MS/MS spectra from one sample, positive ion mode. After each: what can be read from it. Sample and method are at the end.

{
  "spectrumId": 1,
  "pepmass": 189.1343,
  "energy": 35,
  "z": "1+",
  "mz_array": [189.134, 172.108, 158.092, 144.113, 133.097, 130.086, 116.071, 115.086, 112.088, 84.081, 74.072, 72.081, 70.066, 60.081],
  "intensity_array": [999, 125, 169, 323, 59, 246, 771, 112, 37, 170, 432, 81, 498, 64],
  "ann": ["C7H17N4O2+ precursor", "C7H14N3O2+ loss of NH3", "C6H12N3O2+ loss of CH5N", "C6H14N3O+ loss of CH3NO", "C5H13N2O2+ (piece *NCCCC(N)C(=O)O)", "", "C5H10NO2+ (piece *CCCC(N)C(=O)O)", "C5H11N2O+ loss of C2H6N2O", "C5H10N3+ loss of C2H7NO2", "", "", "C4H10N+", "C4H8N+", ""]
}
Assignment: Level 2: Targinine | C7H16N4O2 | [M+H]+ | CNC(=N)NCCCC(N)C(=O)O. Class: Organic acids and derivatives / Carboxylic acids and derivatives. Observed at 694 s.

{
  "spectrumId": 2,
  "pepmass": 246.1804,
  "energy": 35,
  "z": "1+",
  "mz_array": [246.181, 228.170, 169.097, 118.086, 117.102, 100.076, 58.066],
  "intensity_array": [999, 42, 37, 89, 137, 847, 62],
  "ann": ["C11H24N3O3+ precursor", "C11H22N3O2+ loss of H2O", "C8H13N2O2+ loss of C3H11NO", "C5H12NO2+", "C5H13N2O+", "C5H10NO+", "C3H8N+"]
}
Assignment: Likely formula C11H24N3O3 ([M]+, ion C11H24N3O3+). Class: Carboxylic acids and derivatives. Estimated probability 0.71. Observed at 778 s.
Structure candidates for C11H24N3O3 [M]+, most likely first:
- 0.22 C[N+](C)(C)CC(=O)NCCCCC(N)C(=O)O
- 0.12 C[N+](C)(C)CC(=O)NC(CCCCN)C(=O)O (in silico)
- 0.66 not listed

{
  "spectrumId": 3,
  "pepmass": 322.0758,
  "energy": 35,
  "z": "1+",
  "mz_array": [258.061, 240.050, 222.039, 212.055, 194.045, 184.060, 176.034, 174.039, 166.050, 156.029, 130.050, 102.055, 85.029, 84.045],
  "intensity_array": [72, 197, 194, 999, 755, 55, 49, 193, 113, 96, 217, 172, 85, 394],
  "ann": ["C10H12NO7+ loss of CH2O2 + H2O", "C10H10NO6+ loss of CH6O4", "C10H8NO5+", "C9H10NO5+", "C9H8NO4+", "C8H10NO4+", "C9H6NO3+", "C6H8NO5+", "C8H8NO3+", "C6H6NO4+", "C5H8NO3+", "C4H8NO2+", "C4H5O2+", "C4H6NO+"]
}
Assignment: Likely formula C11H15NO10 ([M+H]+, ion C11H16NO10+). Class: Carboxylic acids and derivatives. Estimated probability 1.00. Observed at 742 s.
Structure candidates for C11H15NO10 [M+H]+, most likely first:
- 0.30 O=C(O)CCC(NC(=O)CC(O)(CC(=O)O)C(=O)O)C(=O)O
- 0.23 O=C(O)CCC(NC(=O)C(O)(CC(=O)O)CC(=O)O)C(=O)O
- 0.05 NC(CCC(=O)O)C(=O)OC(CC(=O)O)(CC(=O)O)C(=O)O
- 0.42 not listed

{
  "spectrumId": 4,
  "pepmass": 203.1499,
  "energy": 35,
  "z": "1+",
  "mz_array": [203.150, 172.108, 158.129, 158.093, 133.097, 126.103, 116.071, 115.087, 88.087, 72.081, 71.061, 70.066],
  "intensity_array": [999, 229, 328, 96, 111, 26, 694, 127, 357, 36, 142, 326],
  "ann": ["C8H19N4O2+ precursor", "C7H14N3O2+ loss of CH5N", "C7H16N3O+ loss of CH3NO", "", "C5H13N2O2+ loss of C3H6N2", "C6H12N3+ loss of C2H7NO2", "C5H10NO2+ loss of C3H9N3", "C5H11N2O+ loss of C3H8N2O", "C3H10N3+", "C4H10N+", "C3H7N2+", "C4H8N+"]
}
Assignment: Neutral formula C8H18N4O2 ([M+H]+); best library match Symmetric dimethylarginine, SMILES CN=C(NC)NCCCC(N)C(=O)O. Could also be N,N-dimethylarginine (CN(C)C(=N)NCCCC(N)C(=O)O). Class: Organic acids and derivatives / Carboxylic acids and derivatives. Observed at 614 s.

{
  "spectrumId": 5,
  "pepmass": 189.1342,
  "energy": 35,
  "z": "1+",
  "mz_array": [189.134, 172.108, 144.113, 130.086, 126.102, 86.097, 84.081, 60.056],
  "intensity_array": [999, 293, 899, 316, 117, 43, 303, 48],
  "ann": ["C7H17N4O2+ precursor", "C7H14N3O2+ loss of NH3", "C6H14N3O+ loss of CH3NO", "C6H12NO2+ (piece *CCCCC(N)C(=O)O)", "C6H12N3+ loss of CH5NO2", "C5H12N+", "C5H10N+", ""]
}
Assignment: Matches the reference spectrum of Homoarginine. Formula C7H16N4O2, ion [M+H]+, structure N=C(N)NCCCCC(N)C(=O)O. (Carboxylic acids and derivatives). Observed at 799 s.

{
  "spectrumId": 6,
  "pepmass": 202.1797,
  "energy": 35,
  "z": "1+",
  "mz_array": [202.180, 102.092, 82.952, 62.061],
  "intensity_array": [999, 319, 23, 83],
  "ann": ["C11H24NO2+ precursor", "C5H12NO+", "", "C2H8NO+"]
}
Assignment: Ion formula C11H24NO2+; adduct and structure open. Estimated probability 0.97. Observed at 1002 s.
Structure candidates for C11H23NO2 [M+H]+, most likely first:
- 0.46 4-Hydroxy-1-(2-hydroxyethyl)-2,2,6,6-tetramethylpiperidine, CC1(C)CC(O)CC(C)(C)N1CCO
- 0.54 not listed

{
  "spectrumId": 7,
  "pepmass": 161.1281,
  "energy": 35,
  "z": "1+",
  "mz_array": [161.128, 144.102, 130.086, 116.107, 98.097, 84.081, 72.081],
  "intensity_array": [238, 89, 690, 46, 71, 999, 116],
  "ann": ["C7H17N2O2+ precursor", "C7H14NO2+ loss of NH3", "C6H12NO2+ loss of CH5N", "C6H14NO+ loss of CH3NO", "C6H12N+ loss of CH5NO2", "C5H10N+ loss of C2H7NO2", ""]
}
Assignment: [M+H]+ of N-Methyllysine (C7H16N2O2); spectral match. CNCCCCC(N)C(=O)O. (Organic acids and derivatives > Carboxylic acids and derivatives). Observed at 690 s.

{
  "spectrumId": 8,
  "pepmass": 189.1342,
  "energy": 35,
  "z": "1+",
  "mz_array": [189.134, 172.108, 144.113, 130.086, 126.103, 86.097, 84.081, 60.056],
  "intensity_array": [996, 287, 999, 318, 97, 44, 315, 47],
  "ann": ["C7H17N4O2+ precursor", "C7H14N3O2+ loss of NH3", "C6H14N3O+ loss of CH3NO", "C6H12NO2+ (piece *CCCCC(N)C(=O)O)", "C6H12N3+ loss of CH5NO2", "C5H12N+", "C5H10N+", ""]
}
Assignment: [M+H]+, C7H16N4O2, N=C(N)NCCCCC(N)C(=O)O, Homoarginine [level 2]. Belongs to Organic acids and derivatives > Carboxylic acids and derivatives. Observed at 823 s.

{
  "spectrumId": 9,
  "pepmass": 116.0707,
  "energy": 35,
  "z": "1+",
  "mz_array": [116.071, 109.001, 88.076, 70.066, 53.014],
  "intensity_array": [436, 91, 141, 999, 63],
  "ann": ["C5H10NO2+ precursor", "", "C4H10NO+ loss of CO", "C4H8N+ loss of CH2O2", ""]
}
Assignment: Ion formula C5H10NO2+; adduct and structure open. Class: Carboxylic acids and derivatives. Estimated probability 1.00. Observed at 725 s.
Structure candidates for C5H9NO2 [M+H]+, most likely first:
- 0.21 Proline, O=C(O)C1CCCN1
- 0.79 not listed

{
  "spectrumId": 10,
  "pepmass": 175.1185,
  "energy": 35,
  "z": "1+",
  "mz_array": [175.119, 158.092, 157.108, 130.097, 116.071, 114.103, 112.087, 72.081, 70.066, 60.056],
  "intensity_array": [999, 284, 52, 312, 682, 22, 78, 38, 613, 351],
  "ann": ["C6H15N4O2+ precursor", "C6H12N3O2+ loss of NH3", "C6H13N4O+ loss of H2O", "C5H12N3O+ loss of CH3NO", "C5H10NO2+ (piece *CCCC(N)C(=O)O)", "C5H12N3+ loss of CH3NO2", "C5H10N3+ loss of CH5NO2", "C4H10N+", "C4H8N+", ""]
}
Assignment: C6H14N4O2, seen as [M+H]+. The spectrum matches Arginine, N=C(N)NCCCC(N)C(=O)O (MSI level 2). Belongs to Organic acids and derivatives > Carboxylic acids and derivatives. Observed at 778 s.

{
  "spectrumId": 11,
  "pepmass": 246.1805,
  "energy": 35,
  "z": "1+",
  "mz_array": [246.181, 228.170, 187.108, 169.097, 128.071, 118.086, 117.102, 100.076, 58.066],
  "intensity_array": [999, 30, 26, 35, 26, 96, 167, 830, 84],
  "ann": ["C11H24N3O3+ precursor", "", "", "C8H13N2O2+ loss of C3H11NO", "", "C5H12NO2+", "C5H13N2O+", "C5H10NO+", "C3H8N+"]
}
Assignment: Likely formula C11H24N3O3 ([M]+, ion C11H24N3O3+). Class: Carboxylic acids and derivatives. Estimated probability 0.71. Observed at 755 s.
Structure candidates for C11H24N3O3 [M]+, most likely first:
- 0.22 C[N+](C)(C)CC(=O)NCCCCC(N)C(=O)O
- 0.12 C[N+](C)(C)CC(=O)NC(CCCCN)C(=O)O (in silico)
- 0.66 not listed

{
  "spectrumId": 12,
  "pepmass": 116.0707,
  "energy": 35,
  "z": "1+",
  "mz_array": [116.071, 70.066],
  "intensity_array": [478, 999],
  "ann": ["C5H10NO2+ precursor", "C4H8N+ pyrrolinium (proline/pyrrolidine immonium)"]
}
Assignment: [M+H]+ of C5H9NO2: Proline, O=C(O)C1CCCN1. Class: Carboxylic acids and derivatives. Estimated probability 0.92. Observed at 672 s.
Structure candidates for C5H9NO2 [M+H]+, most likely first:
- 0.92 Proline, O=C(O)C1CCCN1
- 0.08 not listed

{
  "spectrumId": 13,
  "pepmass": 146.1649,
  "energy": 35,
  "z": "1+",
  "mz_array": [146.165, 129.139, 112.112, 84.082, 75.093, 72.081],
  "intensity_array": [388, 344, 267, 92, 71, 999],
  "ann": ["C7H20N3+ precursor", "C7H17N2+ loss of NH3", "", "", "C3H11N2+ loss of C4H9N", "C4H10N+ (piece *CCCCN)"]
}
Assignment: Level 2: spermidine | C7H19N3 | [M+H]+ | NCCCCNCCCN. Compound class: Organonitrogen compounds. Observed at 953 s.

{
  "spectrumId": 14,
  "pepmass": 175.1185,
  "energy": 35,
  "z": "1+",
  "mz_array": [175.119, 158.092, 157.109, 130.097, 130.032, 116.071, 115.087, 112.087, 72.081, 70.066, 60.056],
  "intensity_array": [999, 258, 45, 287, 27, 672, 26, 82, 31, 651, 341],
  "ann": ["C6H15N4O2+ precursor", "C6H12N3O2+ loss of NH3", "C6H13N4O+ loss of H2O", "C5H12N3O+ loss of CH3NO", "", "C5H10NO2+ (piece *CCCC(N)C(=O)O)", "C5H11N2O+ loss of CH4N2O", "C5H10N3+ loss of CH5NO2", "C4H10N+", "C4H8N+", ""]
}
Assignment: Putatively Arginine (C6H14N4O2, [M+H]+): N=C(N)NCCCC(N)C(=O)O. Compound class: Organic acids and derivatives / Carboxylic acids and derivatives. Observed at 802 s.

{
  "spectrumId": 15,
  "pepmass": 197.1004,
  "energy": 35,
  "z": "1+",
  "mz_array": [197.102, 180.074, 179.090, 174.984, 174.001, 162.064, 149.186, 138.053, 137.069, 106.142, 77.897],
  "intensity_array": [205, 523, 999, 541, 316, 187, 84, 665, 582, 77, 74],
  "ann": ["C6H14N4NaO2+ precursor", "C6H11N3NaO2+ loss of NH3", "C6H12N4NaO+ loss of H2O", "", "", "", "", "C5H9NNaO2+ loss of CH5N3", "C5H10N2NaO+ loss of CH4N2O", "", ""]
}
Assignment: Level 3: C6H14N4O2 | [M+Na]+ | Arginine or isomer | N=C(N)NCCCC(N)C(=O)O. Class: Organic acids and derivatives / Carboxylic acids and derivatives. Observed at 779 s.

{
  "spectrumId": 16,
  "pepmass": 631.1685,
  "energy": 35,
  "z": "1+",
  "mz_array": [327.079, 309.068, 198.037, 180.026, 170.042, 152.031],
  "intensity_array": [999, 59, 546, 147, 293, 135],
  "ann": ["", "", "C6H9NNaO5+", "C6H7NNaO4+", "C5H9NNaO4+", "C5H7NNaO3+"]
}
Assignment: Ion formula C22H32N4NaO16+; adduct and structure open. Estimated probability 0.98. Observed at 592 s.

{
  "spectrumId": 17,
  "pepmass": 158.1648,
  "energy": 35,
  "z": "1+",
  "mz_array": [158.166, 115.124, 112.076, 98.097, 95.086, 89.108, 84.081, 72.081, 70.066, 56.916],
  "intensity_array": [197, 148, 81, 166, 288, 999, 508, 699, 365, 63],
  "ann": ["C8H20N3+ precursor", "C6H15N2+ loss of C2H5N", "", "C6H12N+ loss of C2H8N2", "", "C4H13N2+ loss of C4H7N", "C5H10N+ loss of C3H10N2", "C4H10N+ loss of C4H10N2", "C4H8N+ loss of C4H12N2", ""]
}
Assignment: Likely formula C8H19N3 ([M+H]+, ion C8H20N3+). Class: Organonitrogen compounds. Estimated probability 0.95. Observed at 1078 s.
Structure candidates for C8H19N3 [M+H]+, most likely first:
- 0.15 NCC=CCNCCCCN (in silico)
- 0.03 CNCCCNCC=CCN (in silico)
- 0.82 not listed

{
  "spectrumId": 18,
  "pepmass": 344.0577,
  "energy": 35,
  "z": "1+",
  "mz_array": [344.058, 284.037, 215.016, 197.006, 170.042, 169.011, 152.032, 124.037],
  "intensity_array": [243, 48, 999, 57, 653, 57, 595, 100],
  "ann": ["C11H15NNaO10+ precursor", "C9H11NNaO8+ loss of C2H4O2", "C6H8NaO7+", "C6H6NaO6+", "C5H9NNaO4+", "C5H6NaO5+", "C5H7NNaO3+", "C4H7NNaO2+"]
}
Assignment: Likely formula C11H15NO10 ([M+Na]+, ion C11H15NNaO10+). Class: Carboxylic acids and derivatives. Estimated probability 0.97. Observed at 752 s.
Structure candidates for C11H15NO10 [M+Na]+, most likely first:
- 0.16 O=C(O)CCC(NC(=O)CC(O)(CC(=O)O)C(=O)O)C(=O)O
- 0.05 O=C(O)CCC(NC(=O)C(O)(CC(=O)O)CC(=O)O)C(=O)O
- 0.05 NC(CCC(=O)OC(CC(=O)O)(CC(=O)O)C(=O)O)C(=O)O
- 0.04 NC(CCC(=O)O)C(=O)OC(CC(=O)O)(CC(=O)O)C(=O)O
- 0.70 not listed

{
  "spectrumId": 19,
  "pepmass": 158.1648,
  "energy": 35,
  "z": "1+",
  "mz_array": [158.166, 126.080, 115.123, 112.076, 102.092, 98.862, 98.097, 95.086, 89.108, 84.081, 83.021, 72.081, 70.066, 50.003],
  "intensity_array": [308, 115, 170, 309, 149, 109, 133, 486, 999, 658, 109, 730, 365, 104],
  "ann": ["C8H20N3+ precursor", "", "C6H15N2+ loss of C2H5N", "", "", "", "C6H12N+ loss of C2H8N2", "", "C4H13N2+ loss of C4H7N", "C5H10N+ loss of C3H10N2", "", "C4H10N+ loss of C4H10N2", "C4H8N+ loss of C4H12N2", ""]
}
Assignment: Likely formula C8H19N3 ([M+H]+, ion C8H20N3+). Class: Organonitrogen compounds. Estimated probability 0.92. Observed at 1054 s.
Structure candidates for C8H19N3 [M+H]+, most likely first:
- 0.15 NCC=CCNCCCCN (in silico)
- 0.03 CNCCCNCC=CCN (in silico)
- 0.82 not listed

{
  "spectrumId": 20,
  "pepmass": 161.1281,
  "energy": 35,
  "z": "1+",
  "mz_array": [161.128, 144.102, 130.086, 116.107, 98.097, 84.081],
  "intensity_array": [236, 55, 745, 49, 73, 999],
  "ann": ["C7H17N2O2+ precursor", "C7H14NO2+ loss of NH3", "C6H12NO2+ loss of CH5N", "C6H14NO+ loss of CH3NO", "C6H12N+ loss of CH5NO2", "C5H10N+ loss of C2H7NO2"]
}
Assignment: [M+H]+ of N-Methyllysine (C7H16N2O2); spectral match. CNCCCCC(N)C(=O)O. Belongs to Organic acids and derivatives / Carboxylic acids and derivatives. Observed at 718 s.

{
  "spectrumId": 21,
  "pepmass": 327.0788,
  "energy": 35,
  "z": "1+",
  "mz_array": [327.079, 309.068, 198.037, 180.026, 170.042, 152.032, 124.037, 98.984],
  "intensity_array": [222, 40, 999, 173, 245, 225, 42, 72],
  "ann": ["C11H16N2NaO8+ precursor", "", "C6H9NNaO5+", "C6H7NNaO4+", "C5H9NNaO4+", "C5H7NNaO3+", "C4H7NNaO2+", ""]
}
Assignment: Ion formula C11H16N2NaO8+; adduct and structure open. Class: Carboxylic acids and derivatives. Estimated probability 1.00. Observed at 592 s.

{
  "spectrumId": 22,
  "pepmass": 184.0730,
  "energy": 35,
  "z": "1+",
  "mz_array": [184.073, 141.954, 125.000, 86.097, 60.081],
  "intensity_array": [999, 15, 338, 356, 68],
  "ann": ["C5H15NO4P+ precursor", "", "C2H6O4P+ loss of C3H9N", "C5H12N+ loss of H3PO4", "C3H10N+ protonated trimethylamine"]
}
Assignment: [M]+ of C5H15NO4P: Phosphocholine, C[N+](C)(C)CCOP(=O)([O-])O. Estimated probability 0.96. Observed at 676 s.
Structure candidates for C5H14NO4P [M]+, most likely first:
- 0.96 Phosphocholine, C[N+](C)(C)CCOP(=O)([O-])O
- 0.04 not listed

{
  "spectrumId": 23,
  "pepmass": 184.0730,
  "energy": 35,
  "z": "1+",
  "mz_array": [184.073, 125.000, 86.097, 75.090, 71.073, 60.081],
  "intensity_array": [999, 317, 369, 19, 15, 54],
  "ann": ["C5H15NO4P+ precursor", "C2H6O4P+ loss of C3H9N", "C5H12N+ loss of H3PO4", "", "", "C3H10N+ protonated trimethylamine"]
}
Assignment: [M]+ of C5H15NO4P: Phosphocholine, C[N+](C)(C)CCOP(=O)([O-])O. Estimated probability 0.96. Observed at 700 s.
Structure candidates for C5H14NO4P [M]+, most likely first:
- 0.96 Phosphocholine, C[N+](C)(C)CCOP(=O)([O-])O
- 0.04 not listed

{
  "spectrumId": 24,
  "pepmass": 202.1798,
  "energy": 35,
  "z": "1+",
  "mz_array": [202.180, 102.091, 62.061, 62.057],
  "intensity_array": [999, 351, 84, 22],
  "ann": ["C11H24NO2+ precursor", "C5H12NO+", "C2H8NO+", ""]
}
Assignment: Ion formula C11H24NO2+; adduct and structure open. Estimated probability 0.97. Observed at 918 s.
Structure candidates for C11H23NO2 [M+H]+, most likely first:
- 0.23 4-Hydroxy-1-(2-hydroxyethyl)-2,2,6,6-tetramethylpiperidine, CC1(C)CC(O)CC(C)(C)N1CCO
- 0.77 not listed

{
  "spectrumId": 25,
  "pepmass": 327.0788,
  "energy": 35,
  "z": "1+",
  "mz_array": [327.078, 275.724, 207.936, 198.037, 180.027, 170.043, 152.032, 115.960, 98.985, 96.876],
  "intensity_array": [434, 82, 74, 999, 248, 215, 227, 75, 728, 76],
  "ann": ["C11H16N2NaO8+ precursor", "", "", "C6H9NNaO5+", "C6H7NNaO4+", "C5H9NNaO4+", "C5H7NNaO3+", "", "", ""]
}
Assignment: Likely formula C11H16N2O8 ([M+Na]+, ion C11H16N2NaO8+). Estimated probability 0.99. Observed at 614 s.
Structure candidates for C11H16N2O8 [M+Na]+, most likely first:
- 0.10 spaglumic acid, CC(=O)NC(CC(=O)O)C(=O)NC(CCC(=O)O)C(=O)O
- 0.06 CC(=O)NC(CC(=O)NC(CCC(=O)O)C(=O)O)C(=O)O
- 0.05 O=CNC(CCC(=O)O)C(=O)NC(CCC(=O)O)C(=O)O (in silico)
- 0.79 not listed

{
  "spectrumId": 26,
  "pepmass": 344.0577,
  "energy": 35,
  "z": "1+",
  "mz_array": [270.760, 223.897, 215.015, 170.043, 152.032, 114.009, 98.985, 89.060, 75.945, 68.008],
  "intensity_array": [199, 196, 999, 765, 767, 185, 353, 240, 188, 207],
  "ann": ["", "", "C6H8NaO7+", "C5H9NNaO4+", "C5H7NNaO3+", "", "", "C4H9O2+", "", ""]
}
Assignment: Likely formula C11H15NO10 ([M+Na]+, ion C11H15NNaO10+). Class: Carboxylic acids and derivatives. Estimated probability 0.91. Observed at 775 s.
Structure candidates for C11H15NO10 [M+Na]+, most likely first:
- 0.16 O=C(O)CCC(NC(=O)CC(O)(CC(=O)O)C(=O)O)C(=O)O
- 0.05 O=C(O)CCC(NC(=O)C(O)(CC(=O)O)CC(=O)O)C(=O)O
- 0.05 NC(CCC(=O)OC(CC(=O)O)(CC(=O)O)C(=O)O)C(=O)O
- 0.04 NC(CCC(=O)O)C(=O)OC(CC(=O)O)(CC(=O)O)C(=O)O
- 0.70 not listed

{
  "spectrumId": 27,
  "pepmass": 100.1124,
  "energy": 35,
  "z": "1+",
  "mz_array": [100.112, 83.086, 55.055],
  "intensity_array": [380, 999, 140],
  "ann": ["C6H14N+ precursor", "C6H11+ loss of NH3", "C4H7+ loss of C2H7N"]
}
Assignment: Ion formula C6H14N+; adduct and structure open. Class: Organonitrogen compounds. Estimated probability 1.00. Observed at 683 s.

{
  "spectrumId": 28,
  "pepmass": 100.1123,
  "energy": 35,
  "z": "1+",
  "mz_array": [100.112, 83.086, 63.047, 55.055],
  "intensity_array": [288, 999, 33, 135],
  "ann": ["C6H14N+ precursor", "C6H11+ loss of NH3", "", "C4H7+ loss of C2H7N"]
}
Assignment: Ion formula C6H14N+; adduct and structure open. Estimated probability 1.00. Observed at 708 s.

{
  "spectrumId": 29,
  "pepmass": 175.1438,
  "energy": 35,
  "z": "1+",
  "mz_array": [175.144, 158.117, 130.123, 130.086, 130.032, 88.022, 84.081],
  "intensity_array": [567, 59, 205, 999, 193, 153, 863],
  "ann": ["C8H19N2O2+ precursor", "C8H16NO2+ loss of NH3", "C7H16NO+ loss of CH3NO", "C6H12NO2+ loss of C2H7N", "", "", "C5H10N+ loss of C3H9NO2"]
}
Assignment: Likely formula C8H18N2O2 ([M+H]+, ion C8H19N2O2+). Class: Carboxylic acids and derivatives. Estimated probability 0.81. Observed at 608 s.
Structure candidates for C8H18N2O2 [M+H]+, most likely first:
- 0.38 N6,N6-Dimethyllysine, CN(C)CCCCC(N)C(=O)O
- 0.05 2-amino-6-(ethylamino)hexanoic acid, CCNCCCCC(N)C(=O)O
- 0.57 not listed

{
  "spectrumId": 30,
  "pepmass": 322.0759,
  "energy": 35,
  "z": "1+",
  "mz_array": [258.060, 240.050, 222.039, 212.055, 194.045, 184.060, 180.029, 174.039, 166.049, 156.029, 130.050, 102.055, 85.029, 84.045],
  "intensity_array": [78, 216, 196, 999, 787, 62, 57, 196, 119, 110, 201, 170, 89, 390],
  "ann": ["C10H12NO7+ loss of CH2O2 + H2O", "C10H10NO6+ loss of CH6O4", "C10H8NO5+", "C9H10NO5+", "C9H8NO4+", "C8H10NO4+", "C8H6NO4+", "C6H8NO5+", "C8H8NO3+", "C6H6NO4+", "C5H8NO3+", "C4H8NO2+", "C4H5O2+", "C4H6NO+"]
}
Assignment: Likely formula C11H15NO10 ([M+H]+, ion C11H16NO10+). Class: Carboxylic acids and derivatives. Estimated probability 1.00. Observed at 765 s.
Structure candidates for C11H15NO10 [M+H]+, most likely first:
- 0.30 O=C(O)CCC(NC(=O)CC(O)(CC(=O)O)C(=O)O)C(=O)O
- 0.23 O=C(O)CCC(NC(=O)C(O)(CC(=O)O)CC(=O)O)C(=O)O
- 0.05 NC(CCC(=O)O)C(=O)OC(CC(=O)O)(CC(=O)O)C(=O)O
- 0.42 not listed

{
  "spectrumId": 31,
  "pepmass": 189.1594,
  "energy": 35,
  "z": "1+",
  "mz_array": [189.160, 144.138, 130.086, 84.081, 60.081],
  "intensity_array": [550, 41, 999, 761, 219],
  "ann": ["C9H21N2O2+ precursor", "C8H18NO+ loss of CH3NO", "C6H12NO2+ loss of C3H9N", "C5H10N+", "C3H10N+"]
}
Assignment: Ion formula C9H21N2O2+; adduct and structure open. Class: Carboxylic acids and derivatives. Estimated probability 1.00. Observed at 676 s.

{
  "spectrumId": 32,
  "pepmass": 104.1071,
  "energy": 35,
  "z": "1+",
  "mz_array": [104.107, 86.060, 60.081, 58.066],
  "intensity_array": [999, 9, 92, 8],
  "ann": ["C5H14NO+ precursor", "", "C3H10N+ protonated trimethylamine", "C3H8N+ dimethyliminium"]
}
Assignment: [M]+ of C5H14NO: Choline, C[N+](C)(C)CCO. Class: Organonitrogen compounds. Estimated probability 0.93. Observed at 635 s.
Structure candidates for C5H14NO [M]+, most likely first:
- 0.93 Choline, C[N+](C)(C)CCO
- 0.07 not listed

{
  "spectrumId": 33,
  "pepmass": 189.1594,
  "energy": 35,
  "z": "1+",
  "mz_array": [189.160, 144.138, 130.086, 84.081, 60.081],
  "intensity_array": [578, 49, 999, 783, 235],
  "ann": ["C9H21N2O2+ precursor", "C8H18NO+ loss of CH3NO", "C6H12NO2+ loss of C3H9N", "C5H10N+", "C3H10N+"]
}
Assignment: Ion formula C9H21N2O2+; adduct and structure open. Class: Carboxylic acids and derivatives. Estimated probability 1.00. Observed at 652 s.

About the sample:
Source: Mus musculus
Acquired on: Thermo Q Exactive Orbitrap
Run details: treatment: 13C-glucose infusion of dam for 3 hours; time: embryonic day 15; genotype: wild type dam; health: normal pregnancy (euglycemic); material: fetal brain
Title: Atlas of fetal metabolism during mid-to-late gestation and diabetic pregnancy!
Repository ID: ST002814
